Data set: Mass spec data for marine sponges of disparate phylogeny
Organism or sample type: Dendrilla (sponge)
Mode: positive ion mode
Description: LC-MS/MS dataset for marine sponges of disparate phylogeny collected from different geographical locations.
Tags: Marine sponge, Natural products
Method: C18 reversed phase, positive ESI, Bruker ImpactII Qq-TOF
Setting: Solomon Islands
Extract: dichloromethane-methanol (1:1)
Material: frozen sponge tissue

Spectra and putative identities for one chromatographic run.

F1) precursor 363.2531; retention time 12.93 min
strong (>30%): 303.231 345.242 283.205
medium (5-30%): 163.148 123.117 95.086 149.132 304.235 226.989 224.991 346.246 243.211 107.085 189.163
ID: The ion is C22H35O4+.
Peak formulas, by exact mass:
  95.086: C7H11+
  107.085: C8H11+
  123.117: C9H15+
  149.132: C11H17+
  163.148: C12H19+
  189.163: C14H21+
  243.211: C18H27+
  283.205: C20H27O+
  303.231: C20H31O2+
  345.242: C22H33O3+

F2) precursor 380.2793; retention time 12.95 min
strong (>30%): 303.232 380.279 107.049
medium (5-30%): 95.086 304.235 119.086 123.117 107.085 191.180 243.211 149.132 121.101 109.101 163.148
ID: Ion C22H38NO4+, likely [M+NH4]+ of C22H34O4; structure open.
Peak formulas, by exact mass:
  95.086: C7H11+
  107.049: C7H7O+
  107.085: C8H11+
  109.101: C8H13+
  119.086: C9H11+
  121.101: C9H13+
  123.117: C9H15+
  149.132: C11H17+
  163.148: C12H19+
  191.180: C14H23+
  243.211: C18H27+
  303.232: C20H31O2+
  380.279: precursor

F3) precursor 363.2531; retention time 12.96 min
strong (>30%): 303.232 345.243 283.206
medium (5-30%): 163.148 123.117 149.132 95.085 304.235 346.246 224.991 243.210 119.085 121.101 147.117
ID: The ion is C22H35O4+.
Peak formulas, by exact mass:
  95.085: C7H11+
  119.085: C9H11+
  121.101: C9H13+
  123.117: C9H15+
  147.117: C11H15+
  149.132: C11H17+
  163.148: C12H19+
  243.210: C18H27+
  283.206: C20H27O+
  303.232: C20H31O2+
  345.243: C22H33O3+

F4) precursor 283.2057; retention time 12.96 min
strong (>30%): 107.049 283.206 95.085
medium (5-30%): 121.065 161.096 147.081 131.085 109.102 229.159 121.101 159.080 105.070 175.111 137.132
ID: The ion is C20H27O+.
Peak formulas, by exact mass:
  95.085: C7H11+
  105.070: C8H9+
  107.049: C7H7O+
  109.102: C8H13+
  121.065: C8H9O+
  121.101: C9H13+
  131.085: C10H11+
  137.132: C10H17+
  147.081: C10H11O+
  159.080: C11H11O+
  161.096: C11H13O+
  175.111: C12H15O+
  229.159: C16H21O+
  283.206: precursor

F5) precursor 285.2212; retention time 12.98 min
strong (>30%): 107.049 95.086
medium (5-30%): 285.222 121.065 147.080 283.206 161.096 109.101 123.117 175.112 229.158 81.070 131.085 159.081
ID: The ion is C20H29O+.
Peak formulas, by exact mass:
  81.070: C6H9+
  95.086: C7H11+
  107.049: C7H7O+
  109.101: C8H13+
  121.065: C8H9O+
  123.117: C9H15+
  131.085: C10H11+
  147.080: C10H11O+
  159.081: C11H11O+
  161.096: C11H13O+
  175.112: C12H15O+
  229.158: C16H21O+
  285.222: precursor

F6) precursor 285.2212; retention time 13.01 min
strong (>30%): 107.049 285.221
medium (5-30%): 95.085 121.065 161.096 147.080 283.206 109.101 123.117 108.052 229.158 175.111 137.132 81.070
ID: The ion is C20H29O+.
Peak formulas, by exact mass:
  81.070: C6H9+
  95.085: C7H11+
  107.049: C7H7O+
  109.101: C8H13+
  121.065: C8H9O+
  123.117: C9H15+
  137.132: C10H17+
  147.080: C10H11O+
  161.096: C11H13O+
  175.111: C12H15O+
  229.158: C16H21O+
  285.221: precursor

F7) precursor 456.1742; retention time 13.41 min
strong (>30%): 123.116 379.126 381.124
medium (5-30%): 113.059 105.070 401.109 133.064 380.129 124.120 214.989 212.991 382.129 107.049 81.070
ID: Ion C22H35BrNO4+, likely [M+NH4]+ of C22H31BrO4; structure open.
Structure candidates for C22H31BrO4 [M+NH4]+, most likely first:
  CC(=O)OC1(C)CCCC(C)(C)C1CC(=O)C(C)=CCCc1coc(Br)c1, p=0.22
  something else, p=0.78
Peak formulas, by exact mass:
  81.070: C6H9+
  105.070: C8H9+
  107.049: C7H7O+
  113.059: C6H9O2+
  123.116: C9H15+
  133.064: C9H9O+
  212.991: C9H10BrO+
  379.126: C20H28BrO2+

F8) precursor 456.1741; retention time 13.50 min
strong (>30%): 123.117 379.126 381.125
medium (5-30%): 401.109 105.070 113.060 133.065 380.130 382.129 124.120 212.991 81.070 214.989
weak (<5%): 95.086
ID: Ion C22H35BrNO4+, likely [M+NH4]+ of C22H31BrO4; structure open.
Structure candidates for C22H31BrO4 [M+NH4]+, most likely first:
  CC(=O)OC1(C)CCCC(C)(C)C1CC(=O)C(C)=CCCc1coc(Br)c1, p=0.22
  something else, p=0.78
Peak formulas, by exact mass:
  81.070: C6H9+
  95.086: C7H11+
  105.070: C8H9+
  113.060: C6H9O2+
  123.117: C9H15+
  133.065: C9H9O+
  212.991: C9H10BrO+
  379.126: C20H28BrO2+

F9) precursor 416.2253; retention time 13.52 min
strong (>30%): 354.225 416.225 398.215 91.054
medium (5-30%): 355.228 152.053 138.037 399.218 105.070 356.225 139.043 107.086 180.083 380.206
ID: Ion C24H34NO3S+, likely [M+H]+ of C24H33NO3S; structure open.
Peak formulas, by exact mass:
  91.054: C7H7+
  105.070: C8H9+
  107.086: C8H11+
  138.037: C7H8NS+
  152.053: C8H10NS+
  180.083: C10H14NS+
  354.225: C23H32NS+
  380.206: C24H30NOS+
  398.215: C24H32NO2S+
  416.225: precursor

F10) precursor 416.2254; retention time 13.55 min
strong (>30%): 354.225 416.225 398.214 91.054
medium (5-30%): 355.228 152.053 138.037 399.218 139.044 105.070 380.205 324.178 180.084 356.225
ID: Ion C24H34NO3S+, likely [M+H]+ of C24H33NO3S; structure open.
Peak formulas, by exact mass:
  91.054: C7H7+
  105.070: C8H9+
  138.037: C7H8NS+
  152.053: C8H10NS+
  180.084: C10H14NS+
  324.178: C21H26NS+
  354.225: C23H32NS+
  380.205: C24H30NOS+
  398.214: C24H32NO2S+
  416.225: precursor

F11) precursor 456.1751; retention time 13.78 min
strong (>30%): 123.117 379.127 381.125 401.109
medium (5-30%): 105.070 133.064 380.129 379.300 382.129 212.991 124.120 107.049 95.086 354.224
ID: Ion C22H35BrNO4+, likely [M+NH4]+ of C22H31BrO4; structure open.
Structure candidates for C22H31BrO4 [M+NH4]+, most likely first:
  CC(=O)OC1(C)CCCC(C)(C)C1CC(=O)C(C)=CCCc1coc(Br)c1, p=0.22
  something else, p=0.78
Peak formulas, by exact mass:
  95.086: C7H11+
  105.070: C8H9+
  107.049: C7H7O+
  123.117: C9H15+
  133.064: C9H9O+
  212.991: C9H10BrO+
  379.127: C20H28BrO2+

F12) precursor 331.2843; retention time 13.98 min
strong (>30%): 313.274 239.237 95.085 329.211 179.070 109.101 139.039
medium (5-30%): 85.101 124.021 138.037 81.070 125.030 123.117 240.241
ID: [M+H]+ of C19H38O4. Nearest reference: MG 16:0; the fit is partial. The isomer Ceratodictyol fits about as well.
Peak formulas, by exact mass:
  81.070: C6H9+
  85.101: C6H13+
  95.085: C7H11+
  109.101: C8H13+
  123.117: C9H15+
  239.237: C16H31O+
  313.274: C19H37O3+

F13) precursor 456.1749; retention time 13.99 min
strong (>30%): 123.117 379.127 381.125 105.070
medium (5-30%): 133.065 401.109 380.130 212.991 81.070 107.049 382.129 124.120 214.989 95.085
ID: Ion C22H35BrNO4+, likely [M+NH4]+ of C22H31BrO4; structure open. Class: Prenol lipids.
Structure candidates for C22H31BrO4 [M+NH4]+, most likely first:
  CC(=O)OC1(C)CCCC(C)(C)C1CC(=O)C(C)=CCCc1coc(Br)c1, p=0.22
  something else, p=0.78
Peak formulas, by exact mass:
  81.070: C6H9+
  95.085: C7H11+
  105.070: C8H9+
  107.049: C7H7O+
  123.117: C9H15+
  133.065: C9H9O+
  212.991: C9H10BrO+
  379.127: C20H28BrO2+

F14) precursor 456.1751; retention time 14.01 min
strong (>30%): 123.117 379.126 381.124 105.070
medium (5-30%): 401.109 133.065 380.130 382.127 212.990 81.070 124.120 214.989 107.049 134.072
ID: Ion C22H35BrNO4+, likely [M+NH4]+ of C22H31BrO4; structure open.
Structure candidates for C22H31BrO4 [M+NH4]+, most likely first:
  CC(=O)OC1(C)CCCC(C)(C)C1CC(=O)C(C)=CCCc1coc(Br)c1, p=0.22
  something else, p=0.78
Peak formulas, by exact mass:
  81.070: C6H9+
  105.070: C8H9+
  107.049: C7H7O+
  123.117: C9H15+
  133.065: C9H9O+
  212.990: C9H10BrO+
  379.126: C20H28BrO2+

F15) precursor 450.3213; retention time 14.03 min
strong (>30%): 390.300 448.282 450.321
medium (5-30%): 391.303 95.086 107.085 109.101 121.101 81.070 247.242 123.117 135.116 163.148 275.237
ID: The ion is C26H44NO5+.
Peak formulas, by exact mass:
  81.070: C6H9+
  95.086: C7H11+
  107.085: C8H11+
  109.101: C8H13+
  121.101: C9H13+
  123.117: C9H15+
  135.116: C10H15+
  163.148: C12H19+
  247.242: C18H31+
  275.237: C19H31O+
  390.300: C24H40NO3+
  450.321: precursor

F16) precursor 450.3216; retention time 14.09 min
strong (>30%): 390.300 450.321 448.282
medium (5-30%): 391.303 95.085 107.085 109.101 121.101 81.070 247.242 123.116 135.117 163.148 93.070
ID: The ion is C26H44NO5+.
Peak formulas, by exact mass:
  81.070: C6H9+
  93.070: C7H9+
  95.085: C7H11+
  107.085: C8H11+
  109.101: C8H13+
  121.101: C9H13+
  123.116: C9H15+
  135.117: C10H15+
  163.148: C12H19+
  247.242: C18H31+
  390.300: C24H40NO3+
  450.321: precursor

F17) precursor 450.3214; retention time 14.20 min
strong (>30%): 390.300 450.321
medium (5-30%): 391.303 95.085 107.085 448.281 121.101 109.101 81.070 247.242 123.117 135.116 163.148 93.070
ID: The ion is C26H44NO5+.
Peak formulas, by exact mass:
  81.070: C6H9+
  93.070: C7H9+
  95.085: C7H11+
  107.085: C8H11+
  109.101: C8H13+
  121.101: C9H13+
  123.117: C9H15+
  135.116: C10H15+
  163.148: C12H19+
  247.242: C18H31+
  390.300: C24H40NO3+
  450.321: precursor

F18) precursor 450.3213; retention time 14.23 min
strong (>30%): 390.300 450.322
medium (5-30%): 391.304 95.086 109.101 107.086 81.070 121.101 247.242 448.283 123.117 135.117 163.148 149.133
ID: The ion is C26H44NO5+.
Peak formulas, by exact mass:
  81.070: C6H9+
  95.086: C7H11+
  107.086: C8H11+
  109.101: C8H13+
  121.101: C9H13+
  123.117: C9H15+
  135.117: C10H15+
  149.133: C11H17+
  163.148: C12H19+
  247.242: C18H31+
  390.300: C24H40NO3+
  450.322: precursor

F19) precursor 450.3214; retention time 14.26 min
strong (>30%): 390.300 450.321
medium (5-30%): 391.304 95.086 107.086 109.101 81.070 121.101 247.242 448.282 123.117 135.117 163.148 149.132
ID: The ion is C26H44NO5+.
Peak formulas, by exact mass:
  81.070: C6H9+
  95.086: C7H11+
  107.086: C8H11+
  109.101: C8H13+
  121.101: C9H13+
  123.117: C9H15+
  135.117: C10H15+
  149.132: C11H17+
  163.148: C12H19+
  247.242: C18H31+
  390.300: C24H40NO3+
  450.321: precursor

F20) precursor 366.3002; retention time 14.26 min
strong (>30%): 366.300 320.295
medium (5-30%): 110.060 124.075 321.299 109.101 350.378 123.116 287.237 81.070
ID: Ion C22H40NO3+, likely [M+H]+ of C22H39NO3; structure open.
Peak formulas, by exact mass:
  81.070: C6H9+
  109.101: C8H13+
  110.060: C6H8NO+
  123.116: C9H15+
  124.075: C7H10NO+
  287.237: C20H31O+
  320.295: C21H38NO+
  366.300: precursor
